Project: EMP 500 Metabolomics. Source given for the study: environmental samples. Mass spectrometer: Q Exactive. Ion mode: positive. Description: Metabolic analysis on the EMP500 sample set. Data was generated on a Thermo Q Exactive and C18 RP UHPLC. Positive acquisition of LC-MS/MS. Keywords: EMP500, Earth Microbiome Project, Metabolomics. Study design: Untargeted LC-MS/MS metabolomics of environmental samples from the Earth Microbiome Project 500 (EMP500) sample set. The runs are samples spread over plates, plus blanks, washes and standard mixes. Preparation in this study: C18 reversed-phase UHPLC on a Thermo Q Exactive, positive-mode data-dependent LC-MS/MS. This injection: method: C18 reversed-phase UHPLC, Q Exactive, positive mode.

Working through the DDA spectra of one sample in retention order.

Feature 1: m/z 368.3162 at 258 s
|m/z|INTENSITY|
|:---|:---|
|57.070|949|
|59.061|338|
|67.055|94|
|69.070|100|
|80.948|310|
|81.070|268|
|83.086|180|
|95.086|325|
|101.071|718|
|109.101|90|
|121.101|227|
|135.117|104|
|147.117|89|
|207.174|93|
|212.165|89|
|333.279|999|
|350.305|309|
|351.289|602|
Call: Ion formula C22H42NO3+; adduct and structure open. Class: Hydroxy acids and derivatives. Estimated probability 1.00.
Fragment ions: 57.070 C4H9+; 67.055 C5H7+; 69.070 C5H9+; 81.070 C6H9+; 83.086 C6H11+; 95.086 C7H11+; 109.101 C8H13+; 121.101 C9H13+; 135.117 C10H15+; 147.117 C11H15+; 207.174 C14H23O+; 212.165 C12H22NO2+; 333.279 C22H37O2+ (H2O + NH3 lost); 350.305 C22H40NO2+ (H2O lost); 351.289 C22H39O3+ (NH3 lost)

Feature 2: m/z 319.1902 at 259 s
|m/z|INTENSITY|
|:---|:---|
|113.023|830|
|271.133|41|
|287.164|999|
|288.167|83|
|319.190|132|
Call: C19H27O4+; most likely C19H26O4 as [M+H]+. No structure assigned. Estimated probability 0.80.
Possible structures for C19H26O4 [M+H]+ (probability): COC(=O)C=CC(=O)c1cc(C(C)(C)C)c(O)c(C(C)(C)C)c1 (in silico): 0.16; none of these: 0.84
Fragment ions: 113.023 C5H5O3+; 271.133 C17H19O3+ (C2H8O lost); 287.164 C18H23O3+ (CH4O lost); 319.190 C19H27O4+ (precursor)

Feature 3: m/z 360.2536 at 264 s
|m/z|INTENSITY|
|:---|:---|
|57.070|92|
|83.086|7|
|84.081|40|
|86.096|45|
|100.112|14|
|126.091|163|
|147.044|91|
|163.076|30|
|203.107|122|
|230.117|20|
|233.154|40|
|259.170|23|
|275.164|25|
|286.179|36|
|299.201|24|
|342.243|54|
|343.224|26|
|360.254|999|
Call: C22H34NO3+; most likely C22H33NO3 as [M+H]+. No structure assigned. Estimated probability 0.88.
Possible structures for C22H33NO3 [M+H]+ (probability): CC(C)(C)c1cc(C=CC(=O)ON2CCCCC2)cc(C(C)(C)C)c1O: 0.14; none of these: 0.86
Fragment ions: 57.070 C4H9+; 83.086 C6H11+; 84.081 C5H10N+; 86.096 C5H12N+; 100.112 C6H14N+; 126.091 C7H12NO+; 147.044 C9H7O2+; 163.076 C10H11O2+; 203.107 C13H15O2+; 230.117 C14H16NO2+; 233.154 C15H21O2+; 259.170 C17H23O2+; 275.164 C17H23O3+ (C5H11N lost); 299.201 C20H27O2+ (C2H7NO lost); 342.243 C22H32NO2+ (H2O lost); 360.254 C22H34NO3+ (precursor)

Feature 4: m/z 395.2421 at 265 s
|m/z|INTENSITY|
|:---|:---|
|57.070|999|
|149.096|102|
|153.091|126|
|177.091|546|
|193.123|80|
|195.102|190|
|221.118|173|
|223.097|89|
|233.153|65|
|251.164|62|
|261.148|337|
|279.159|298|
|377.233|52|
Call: Formula only (level 4): ion C22H35O6+; adduct uncertain.
Fragment ions: 57.070 C4H9+; 149.096 C10H13O+; 153.091 C9H13O2+; 177.091 C11H13O2+; 193.123 C12H17O2+; 195.102 C11H15O3+; 221.118 C13H17O3+; 223.097 C12H15O4+; 233.153 C15H21O2+; 251.164 C15H23O3+; 261.148 C16H21O3+; 279.159 C16H23O4+; 377.233 C22H33O5+ (H2O lost)

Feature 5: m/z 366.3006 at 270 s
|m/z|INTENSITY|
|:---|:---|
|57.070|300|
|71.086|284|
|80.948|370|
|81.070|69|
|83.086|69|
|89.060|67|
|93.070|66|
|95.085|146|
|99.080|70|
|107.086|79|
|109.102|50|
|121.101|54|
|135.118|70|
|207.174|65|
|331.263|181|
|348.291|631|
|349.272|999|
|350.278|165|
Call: Ion formula C22H40NO3+; adduct and structure open. Estimated probability 0.99.
Fragment ions: 57.070 C4H9+; 71.086 C5H11+; 81.070 C6H9+; 83.086 C6H11+; 93.070 C7H9+; 95.085 C7H11+; 99.080 C6H11O+; 107.086 C8H11+; 109.102 C8H13+; 121.101 C9H13+; 135.118 C10H15+; 207.174 C14H23O+; 331.263 C22H35O2+ (H2O + NH3 lost); 348.291 C22H38NO2+ (H2O lost); 349.272 C22H37O3+ (NH3 lost)

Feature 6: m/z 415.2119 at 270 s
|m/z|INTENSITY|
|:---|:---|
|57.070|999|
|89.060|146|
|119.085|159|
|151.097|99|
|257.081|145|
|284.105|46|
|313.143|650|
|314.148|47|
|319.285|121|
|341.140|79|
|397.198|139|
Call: Ion formula C24H31O6+; adduct and structure open. Estimated probability 0.93.
Fragment ions: 57.070 C4H9+; 119.085 C9H11+; 151.097 C6H15O4+; 257.081 C15H13O4+; 313.143 C19H21O4+; 341.140 C20H21O5+ (C4H10O lost)

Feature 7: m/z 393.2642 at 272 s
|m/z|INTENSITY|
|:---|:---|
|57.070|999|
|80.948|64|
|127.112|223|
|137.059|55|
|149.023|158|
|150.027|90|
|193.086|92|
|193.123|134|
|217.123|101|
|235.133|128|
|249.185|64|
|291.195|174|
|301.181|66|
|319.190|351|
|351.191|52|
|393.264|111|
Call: Ion formula C23H37O5+; adduct and structure open. Estimated probability 0.96.
Fragment ions: 57.070 C4H9+; 127.112 C8H15O+; 137.059 C8H9O2+; 149.023 C8H5O3+; 193.086 C11H13O3+; 193.123 C12H17O2+; 217.123 C14H17O2+; 235.133 C14H19O3+; 249.185 C16H25O2+; 291.195 C18H27O3+; 319.190 C19H27O4+ (C4H10O lost); 393.264 C23H37O5+ (precursor)

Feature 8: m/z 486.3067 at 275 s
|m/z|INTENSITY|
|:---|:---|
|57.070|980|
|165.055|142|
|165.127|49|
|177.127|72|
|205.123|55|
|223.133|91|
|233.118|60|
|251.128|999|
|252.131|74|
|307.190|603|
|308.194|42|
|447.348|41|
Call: C25H44NO8+; most likely C25H40O8 as [M+NH4]+. No structure assigned. Estimated probability 0.91.
Fragment ions: 57.070 C4H9+; 165.055 C9H9O3+; 165.127 C11H17O+; 177.127 C12H17O+; 205.123 C13H17O2+; 223.133 C13H19O3+; 233.118 C14H17O3+; 251.128 C14H19O4+; 307.190 C18H27O4+

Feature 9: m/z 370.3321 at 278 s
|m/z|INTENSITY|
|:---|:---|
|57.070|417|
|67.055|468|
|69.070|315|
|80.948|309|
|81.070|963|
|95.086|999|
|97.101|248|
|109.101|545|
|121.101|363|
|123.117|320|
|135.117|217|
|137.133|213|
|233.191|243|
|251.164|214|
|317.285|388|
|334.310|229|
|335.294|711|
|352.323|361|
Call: C22H44NO3+; most likely C22H43NO3 as [M+H]+. No structure assigned. Estimated probability 0.79.
Fragment ions: 57.070 C4H9+; 67.055 C5H7+; 69.070 C5H9+; 81.070 C6H9+; 95.086 C7H11+; 97.101 C7H13+; 109.101 C8H13+; 121.101 C9H13+; 123.117 C9H15+; 135.117 C10H15+; 137.133 C10H17+; 317.285 C22H37O+ (2 H2O + NH3 lost); 334.310 C22H40NO+ (2 H2O lost); 335.294 C22H39O2+ (H2O + NH3 lost); 352.323 C22H42NO2+ (H2O lost)

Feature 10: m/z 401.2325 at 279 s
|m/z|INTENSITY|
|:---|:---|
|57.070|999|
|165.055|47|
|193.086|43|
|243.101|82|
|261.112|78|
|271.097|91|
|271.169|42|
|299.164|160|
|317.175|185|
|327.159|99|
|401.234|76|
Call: Ion formula C24H33O5+; adduct and structure open. Estimated probability 1.00.
Fragment ions: 57.070 C4H9+; 165.055 C9H9O3+; 193.086 C11H13O3+; 243.101 C15H15O3+; 261.112 C15H17O4+; 271.097 C16H15O4+; 271.169 C18H23O2+; 299.164 C19H23O3+; 317.175 C19H25O4+ (C5H8O lost); 327.159 C20H23O4+ (C4H10O lost); 401.234 C24H33O5+ (precursor)

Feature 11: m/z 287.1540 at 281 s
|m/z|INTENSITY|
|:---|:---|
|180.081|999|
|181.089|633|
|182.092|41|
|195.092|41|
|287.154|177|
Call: C20H19N2+; most likely C20H18N2 as [M+H]+. No structure assigned. Estimated probability 0.72.
Fragment ions: 180.081 C13H10N+; 181.089 C13H11N+•; 195.092 C13H11N2+ (C7H8 lost); 287.154 C20H19N2+ (precursor)

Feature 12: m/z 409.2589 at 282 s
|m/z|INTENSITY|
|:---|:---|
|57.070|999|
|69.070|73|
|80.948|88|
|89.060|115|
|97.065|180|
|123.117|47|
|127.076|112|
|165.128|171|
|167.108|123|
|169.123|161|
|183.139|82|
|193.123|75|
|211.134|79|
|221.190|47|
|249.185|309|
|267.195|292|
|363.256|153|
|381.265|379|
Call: Ion formula C23H37O6+; adduct and structure open. Estimated probability 0.97.
Fragment ions: 57.070 C4H9+; 69.070 C5H9+; 97.065 C6H9O+; 123.117 C9H15+; 127.076 C7H11O2+; 165.128 C11H17O+; 167.108 C10H15O2+; 169.123 C10H17O2+; 183.139 C11H19O2+; 193.123 C12H17O2+; 211.134 C12H19O3+; 221.190 C15H25O+; 249.185 C16H25O2+; 267.195 C16H27O3+; 381.265 C22H37O5+ (CO lost)

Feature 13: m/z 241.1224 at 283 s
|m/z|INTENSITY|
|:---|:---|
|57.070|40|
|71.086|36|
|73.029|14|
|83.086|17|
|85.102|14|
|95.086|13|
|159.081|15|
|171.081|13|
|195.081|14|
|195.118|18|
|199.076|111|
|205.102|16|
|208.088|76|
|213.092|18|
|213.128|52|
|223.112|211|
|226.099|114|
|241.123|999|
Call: Ion formula C16H17O2+; adduct and structure open. Estimated probability 1.00.
Fragment ions: 57.070 C4H9+; 71.086 C5H11+; 73.029 C3H5O2+; 83.086 C6H11+; 95.086 C7H11+; 159.081 C11H11O+ (C5H6O lost); 171.081 C12H11O+ (C4H6O lost); 195.081 C14H11O+ (C2H6O lost); 195.118 C15H15+ (CH2O2 lost); 199.076 C13H11O2+ (C3H6 lost); 205.102 C16H13+ (2 H2O lost); 208.088 C15H12O+•; 213.092 C14H13O2+ (C2H4 lost); 213.128 C15H17O+ (CO lost); 223.112 C16H15O+ (H2O lost); 226.099 C15H14O2+•; 241.123 C16H17O2+ (precursor)

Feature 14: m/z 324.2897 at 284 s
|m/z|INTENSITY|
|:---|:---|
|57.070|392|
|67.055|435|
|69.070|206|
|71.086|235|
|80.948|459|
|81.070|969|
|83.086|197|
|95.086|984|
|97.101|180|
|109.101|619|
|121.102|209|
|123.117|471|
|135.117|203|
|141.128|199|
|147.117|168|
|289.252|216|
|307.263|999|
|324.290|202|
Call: Ion formula C20H38NO2+; adduct and structure open. Estimated probability 1.00.
Fragment ions: 57.070 C4H9+; 67.055 C5H7+; 69.070 C5H9+; 71.086 C5H11+; 81.070 C6H9+; 83.086 C6H11+; 95.086 C7H11+; 97.101 C7H13+; 109.101 C8H13+; 121.102 C9H13+; 123.117 C9H15+; 135.117 C10H15+; 141.128 C9H17O+; 147.117 C11H15+; 289.252 C20H33O+ (H2O + NH3 lost); 307.263 C20H35O2+ (NH3 lost); 324.290 C20H38NO2+ (precursor)

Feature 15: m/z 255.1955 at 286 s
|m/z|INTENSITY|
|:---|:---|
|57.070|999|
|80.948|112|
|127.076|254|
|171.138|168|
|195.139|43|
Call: Ion formula C15H27O3+; adduct and structure open. Estimated probability 0.99.
Fragment ions: 57.070 C4H9+; 127.076 C7H11O2+; 171.138 C10H19O2+ (C5H8O lost); 195.139 C12H19O2+ (C3H8O lost)

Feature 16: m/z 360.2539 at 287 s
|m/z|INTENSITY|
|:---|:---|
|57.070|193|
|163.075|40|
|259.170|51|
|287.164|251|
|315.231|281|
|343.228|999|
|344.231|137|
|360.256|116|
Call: Ion formula C22H34NO3+; adduct and structure open. Estimated probability 1.00.
Fragment ions: 57.070 C4H9+; 163.075 C10H11O2+; 259.170 C17H23O2+; 287.164 C18H23O3+ (C4H11N lost); 315.231 C21H31O2+ (CH3NO lost); 343.228 C22H31O3+ (NH3 lost); 360.256 C22H34NO3+ (precursor)

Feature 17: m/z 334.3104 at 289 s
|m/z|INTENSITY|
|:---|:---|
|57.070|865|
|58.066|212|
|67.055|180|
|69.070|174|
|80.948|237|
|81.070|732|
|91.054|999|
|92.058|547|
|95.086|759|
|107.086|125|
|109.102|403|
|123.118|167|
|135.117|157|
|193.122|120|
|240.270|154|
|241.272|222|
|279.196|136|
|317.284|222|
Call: Ion formula C22H40NO+; adduct and structure open. Estimated probability 1.00.
Fragment ions: 57.070 C4H9+; 67.055 C5H7+; 69.070 C5H9+; 81.070 C6H9+; 91.054 C7H7+; 95.086 C7H11+; 107.086 C8H11+; 109.102 C8H13+; 123.118 C9H15+; 135.117 C10H15+; 317.284 C22H37O+ (NH3 lost)

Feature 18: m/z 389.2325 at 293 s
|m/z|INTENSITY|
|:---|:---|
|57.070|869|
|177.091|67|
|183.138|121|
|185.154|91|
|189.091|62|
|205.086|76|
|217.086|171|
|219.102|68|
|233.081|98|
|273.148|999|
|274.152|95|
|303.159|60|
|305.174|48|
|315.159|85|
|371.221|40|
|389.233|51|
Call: Ion formula C23H33O5+; adduct and structure open. Estimated probability 0.96.
Fragment ions: 57.070 C4H9+; 177.091 C11H13O2+; 183.138 C11H19O2+; 185.154 C11H21O2+; 189.091 C12H13O2+; 205.086 C12H13O3+; 217.086 C13H13O3+; 219.102 C13H15O3+; 233.081 C13H13O4+; 273.148 C17H21O3+; 303.159 C18H23O4+ (C5H10O lost); 305.174 C18H25O4+ (C5H8O lost); 315.159 C19H23O4+ (C4H10O lost); 371.221 C23H31O4+ (H2O lost); 389.233 C23H33O5+ (precursor)

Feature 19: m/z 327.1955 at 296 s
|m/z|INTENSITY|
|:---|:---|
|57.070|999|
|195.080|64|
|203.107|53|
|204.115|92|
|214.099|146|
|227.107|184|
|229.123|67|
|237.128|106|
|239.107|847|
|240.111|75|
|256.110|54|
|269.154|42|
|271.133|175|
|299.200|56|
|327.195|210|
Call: Ion formula C21H27O3+; adduct and structure open. Estimated probability 1.00.
Fragment ions: 57.070 C4H9+; 195.080 C14H11O+; 203.107 C13H15O2+; 214.099 C14H14O2+•; 227.107 C15H15O2+; 229.123 C15H17O2+ (C6H10O lost); 237.128 C17H17O+ (C4H10O2 lost); 239.107 C16H15O2+ (C5H12O lost); 269.154 C18H21O2+ (C3H6O lost); 271.133 C17H19O3+ (C4H8 lost); 299.200 C20H27O2+ (CO lost); 327.195 C21H27O3+ (precursor)

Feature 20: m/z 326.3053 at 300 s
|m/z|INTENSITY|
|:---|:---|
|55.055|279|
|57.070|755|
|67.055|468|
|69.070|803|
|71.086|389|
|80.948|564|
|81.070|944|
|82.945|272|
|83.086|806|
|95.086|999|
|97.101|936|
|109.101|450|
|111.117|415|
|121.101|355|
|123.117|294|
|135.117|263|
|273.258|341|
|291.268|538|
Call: Ion formula C20H40NO2+; adduct and structure open. Estimated probability 1.00.
Fragment ions: 55.055 C4H7+; 57.070 C4H9+; 67.055 C5H7+; 69.070 C5H9+; 71.086 C5H11+; 81.070 C6H9+; 83.086 C6H11+; 95.086 C7H11+; 97.101 C7H13+; 109.101 C8H13+; 111.117 C8H15+; 121.101 C9H13+; 123.117 C9H15+; 135.117 C10H15+; 273.258 C20H33+ (2 H2O + NH3 lost); 291.268 C20H35O+ (H2O + NH3 lost)

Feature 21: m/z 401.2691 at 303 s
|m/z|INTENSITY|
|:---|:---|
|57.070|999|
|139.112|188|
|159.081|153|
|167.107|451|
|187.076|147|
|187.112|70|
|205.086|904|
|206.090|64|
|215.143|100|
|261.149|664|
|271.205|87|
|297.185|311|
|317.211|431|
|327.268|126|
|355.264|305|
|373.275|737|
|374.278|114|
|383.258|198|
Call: Ion formula C25H37O4+; adduct and structure open. Estimated probability 0.99.
Fragment ions: 57.070 C4H9+; 139.112 C9H15O+; 159.081 C11H11O+; 167.107 C10H15O2+; 187.076 C12H11O2+; 187.112 C13H15O+; 205.086 C12H13O3+; 215.143 C15H19O+; 261.149 C16H21O3+; 271.205 C19H27O+; 297.185 C20H25O2+; 317.211 C20H29O3+ (C5H8O lost); 327.268 C23H35O+ (C2H2O3 lost); 355.264 C24H35O2+ (CH2O2 lost); 373.275 C24H37O3+ (CO lost); 383.258 C25H35O3+ (H2O lost)

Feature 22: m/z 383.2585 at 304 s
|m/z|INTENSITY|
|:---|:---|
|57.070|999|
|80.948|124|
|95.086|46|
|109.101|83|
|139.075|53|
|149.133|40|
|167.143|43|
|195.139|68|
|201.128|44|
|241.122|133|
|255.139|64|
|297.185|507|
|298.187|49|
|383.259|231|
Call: Ion formula C25H35O3+; adduct and structure open. Estimated probability 0.98.
Fragment ions: 57.070 C4H9+; 95.086 C7H11+; 109.101 C8H13+; 139.075 C8H11O2+; 149.133 C11H17+; 167.143 C11H19O+; 195.139 C12H19O2+; 201.128 C14H17O+; 241.122 C16H17O2+; 255.139 C17H19O2+; 297.185 C20H25O2+ (C5H10O lost); 383.259 C25H35O3+ (precursor)

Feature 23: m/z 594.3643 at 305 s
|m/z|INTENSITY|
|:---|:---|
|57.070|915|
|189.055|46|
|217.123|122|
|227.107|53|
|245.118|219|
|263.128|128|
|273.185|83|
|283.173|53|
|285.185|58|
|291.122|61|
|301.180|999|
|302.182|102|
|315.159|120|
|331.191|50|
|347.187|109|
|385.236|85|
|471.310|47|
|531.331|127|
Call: C32H52NO9+; most likely C32H48O9 as [M+NH4]+. No structure assigned. Estimated probability 0.94.
Fragment ions: 57.070 C4H9+; 189.055 C11H9O3+; 217.123 C14H17O2+; 227.107 C15H15O2+; 245.118 C15H17O3+; 263.128 C15H19O4+; 273.185 C18H25O2+; 285.185 C19H25O2+; 291.122 C16H19O5+; 301.180 C19H25O3+; 315.159 C19H23O4+; 331.191 C20H27O4+; 347.187 C20H27O5+; 385.236 C24H33O4+; 471.310 C29H43O5+; 531.331 C31H47O7+ (CH5NO2 lost)

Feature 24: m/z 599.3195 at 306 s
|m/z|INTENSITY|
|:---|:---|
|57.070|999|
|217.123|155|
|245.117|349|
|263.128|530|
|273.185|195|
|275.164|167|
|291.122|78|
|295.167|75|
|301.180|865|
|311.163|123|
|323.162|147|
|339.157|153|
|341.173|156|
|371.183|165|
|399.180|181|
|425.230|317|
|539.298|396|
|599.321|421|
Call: C32H48NaO9+; most likely C32H48O9 as [M+Na]+. No structure assigned. Estimated probability 0.97.
Fragment ions: 57.070 C4H9+; 217.123 C14H17O2+; 245.117 C15H17O3+; 263.128 C15H19O4+; 273.185 C18H25O2+; 275.164 C17H23O3+; 295.167 C18H24NaO2+; 301.180 C19H25O3+; 323.162 C19H24NaO3+; 339.157 C19H24NaO4+; 341.173 C19H26NaO4+; 371.183 C20H28NaO5+; 425.230 C24H34NaO5+; 539.298 C30H44NaO7+ (C2H4O2 lost); 599.321 C32H48NaO9+ (precursor)

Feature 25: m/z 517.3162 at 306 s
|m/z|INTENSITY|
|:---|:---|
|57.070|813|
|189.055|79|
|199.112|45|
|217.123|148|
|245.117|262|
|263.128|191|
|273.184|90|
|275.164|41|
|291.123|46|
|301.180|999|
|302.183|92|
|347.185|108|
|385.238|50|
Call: Ion formula C30H45O7+; adduct and structure open. Another ion of the same compound would help confirm this. Estimated probability 0.90.
Fragment ions: 57.070 C4H9+; 189.055 C11H9O3+; 199.112 C14H15O+; 217.123 C14H17O2+; 245.117 C15H17O3+; 263.128 C15H19O4+; 273.184 C18H25O2+; 275.164 C17H23O3+; 291.123 C16H19O5+; 301.180 C19H25O3+; 347.185 C20H27O5+; 385.238 C24H33O4+

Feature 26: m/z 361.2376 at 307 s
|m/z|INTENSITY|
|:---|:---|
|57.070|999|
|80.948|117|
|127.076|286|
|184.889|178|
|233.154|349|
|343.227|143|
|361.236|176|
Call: C22H33O4+; most likely C22H32O4 as [M+H]+. No structure assigned. Estimated probability 0.96.
Fragment ions: 57.070 C4H9+; 127.076 C7H11O2+; 233.154 C15H21O2+; 343.227 C22H31O3+ (H2O lost); 361.236 C22H33O4+ (precursor)

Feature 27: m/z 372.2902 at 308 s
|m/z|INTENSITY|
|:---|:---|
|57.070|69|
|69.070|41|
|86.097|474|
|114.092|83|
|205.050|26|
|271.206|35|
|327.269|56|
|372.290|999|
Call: Ion formula C24H38NO2+; adduct and structure open. Estimated probability 0.99.
Fragment ions: 57.070 C4H9+; 69.070 C5H9+; 86.097 C5H12N+; 114.092 C6H12NO+; 271.206 C19H27O+; 327.269 C23H35O+ (CH3NO lost); 372.290 C24H38NO2+ (precursor)

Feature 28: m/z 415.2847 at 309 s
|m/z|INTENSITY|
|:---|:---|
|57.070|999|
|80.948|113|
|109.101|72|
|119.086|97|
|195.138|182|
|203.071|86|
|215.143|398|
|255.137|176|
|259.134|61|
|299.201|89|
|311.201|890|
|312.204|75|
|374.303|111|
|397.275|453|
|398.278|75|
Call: Ion formula C26H39O4+; adduct and structure open. Estimated probability 1.00.
Fragment ions: 57.070 C4H9+; 109.101 C8H13+; 119.086 C9H11+; 195.138 C12H19O2+; 203.071 C12H11O3+; 215.143 C15H19O+; 255.137 C17H19O2+; 259.134 C16H19O3+; 299.201 C20H27O2+; 311.201 C21H27O2+; 397.275 C26H37O3+ (H2O lost)

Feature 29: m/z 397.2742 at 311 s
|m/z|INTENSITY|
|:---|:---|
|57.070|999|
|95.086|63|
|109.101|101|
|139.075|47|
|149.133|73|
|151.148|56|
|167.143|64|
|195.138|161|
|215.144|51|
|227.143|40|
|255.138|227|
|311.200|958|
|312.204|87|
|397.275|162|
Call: Ion formula C26H37O3+; adduct and structure open. Estimated probability 0.96.
Fragment ions: 57.070 C4H9+; 95.086 C7H11+; 109.101 C8H13+; 139.075 C8H11O2+; 149.133 C11H17+; 151.148 C11H19+; 167.143 C11H19O+; 195.138 C12H19O2+; 215.144 C15H19O+; 227.143 C16H19O+; 255.138 C17H19O2+; 311.200 C21H27O2+ (C5H10O lost); 397.275 C26H37O3+ (precursor)
